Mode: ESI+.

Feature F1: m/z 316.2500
60.0814,8% (C3H10N+)
70.0263,5%
81.0703,4% (C6H9+)
85.0290,100% (C4H5O2+)
257.1751,5% (C14H25O4+ loss of C3H9N)
316.2481,38% (C17H34NO4+ (precursor))
Identity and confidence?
CAR 10:0, C17H33NO4, [M+H]+ (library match). RT 5.0 min.

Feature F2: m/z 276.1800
56.9657,22%
58.0657,21% (C3H8N+)
70.0169,60%
79.0549,21% (C6H7+)
81.0705,21% (C6H9+)
93.0704,21% (C7H9+)
121.1012,22% (C9H13+)
131.0858,22% (C10H11+)
227.1268,25% (C12H19O4+ loss of CH7NO)
245.1387,100% (C12H21O5+ loss of CH5N)
What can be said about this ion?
The ion is C13H26NO5+. Confidence 0.98. RT 5.0 min.

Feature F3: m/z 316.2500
67.0549,5%
69.0705,5%
79.0549,4%
81.0703,6% (C6H9+)
85.0289,100% (C4H5O2+)
91.0545,5%
95.0861,5% (C7H11+)
257.1739,6% (C14H25O4+ loss of C3H9N)
316.2479,52% (C17H34NO4+ (precursor))
Best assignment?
C17H33NO4, [M+H]+: CAR 10:0 or an isomer (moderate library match). RT 5.0 min.

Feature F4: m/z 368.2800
55.0550,28% (C4H7+)
67.0549,69% (C5H7+)
69.0705,65% (C5H9+)
79.0547,74% (C6H7+)
81.0706,100% (C6H9+)
93.0703,48% (C7H9+)
95.0860,56% (C7H11+)
109.1014,42% (C8H13+)
308.2583,62% (C19H34NO2+ loss of C2H4O2)
368.2811,29% (C21H38NO4+ (precursor))
Which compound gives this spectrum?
The ion is C21H38NO4+. Confidence 0.99. RT 5.4 min.

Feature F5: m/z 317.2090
55.0551,21% (C4H7+)
67.0550,29% (C5H7+)
79.0548,23% (C6H7+)
81.0706,28% (C6H9+)
93.0704,24% (C7H9+)
101.0602,30% (C5H9O2+)
111.0446,30% (C6H7O2+)
117.0699,22% (C9H9+)
299.1982,13%
317.2111,100% (C20H29O3+ (precursor))
What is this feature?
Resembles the [M+H]+ spectrum of FA 20:4;O (m/z 321.2424); the precursor differs by -H4. Ion C20H29O3+, neutral C20H28O3. The scaffold is a hypothesis. RT 5.4 min.

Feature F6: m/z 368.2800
55.0550,32% (C4H7+)
59.0499,100% (C3H7O+)
67.0549,23% (C5H7+)
79.0548,28% (C6H7+)
81.0703,27% (C6H9+)
91.0545,65% (C7H7+)
95.0863,27% (C7H11+)
105.0698,25% (C8H9+)
308.2579,79% (C19H34NO2+ loss of C2H4O2)
368.2821,52% (C21H38NO4+ (precursor))
Which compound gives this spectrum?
The ion is C21H38NO4+. Confidence 0.99. RT 5.5 min.

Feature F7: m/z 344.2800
67.0548,52% (C5H7+)
81.0704,89% (C6H9+)
83.0859,100% (C6H11+)
85.0286,36% (C4H5O2+)
91.0547,49% (C7H7+)
95.0859,94% (C7H11+)
123.0804,53% (C8H11O+)
133.1015,52% (C10H13+)
241.2349,39%
291.1964,90%
Which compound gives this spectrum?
The ion is C19H38NO4+. Confidence 0.98. RT 5.5 min.

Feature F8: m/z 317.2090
55.0550,18% (C4H7+)
67.0549,29% (C5H7+)
79.0546,25% (C6H7+)
81.0704,35% (C6H9+)
91.0547,29% (C7H7+)
93.0702,19% (C7H9+)
105.0704,24% (C8H9+)
119.0854,21% (C9H11+)
299.2002,53% (C20H27O2+ loss of H2O)
317.2106,100% (C20H29O3+ (precursor))
Annotation?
The ion is C20H29O3+. Confidence 1.00. RT 5.7 min.

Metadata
Source: Papio
Mass spectrometer: Q Exactive
Preparation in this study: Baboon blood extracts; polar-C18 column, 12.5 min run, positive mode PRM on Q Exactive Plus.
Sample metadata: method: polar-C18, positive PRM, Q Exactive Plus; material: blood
Title: Massive UTEP BB Pos PRM 04192019
Accession: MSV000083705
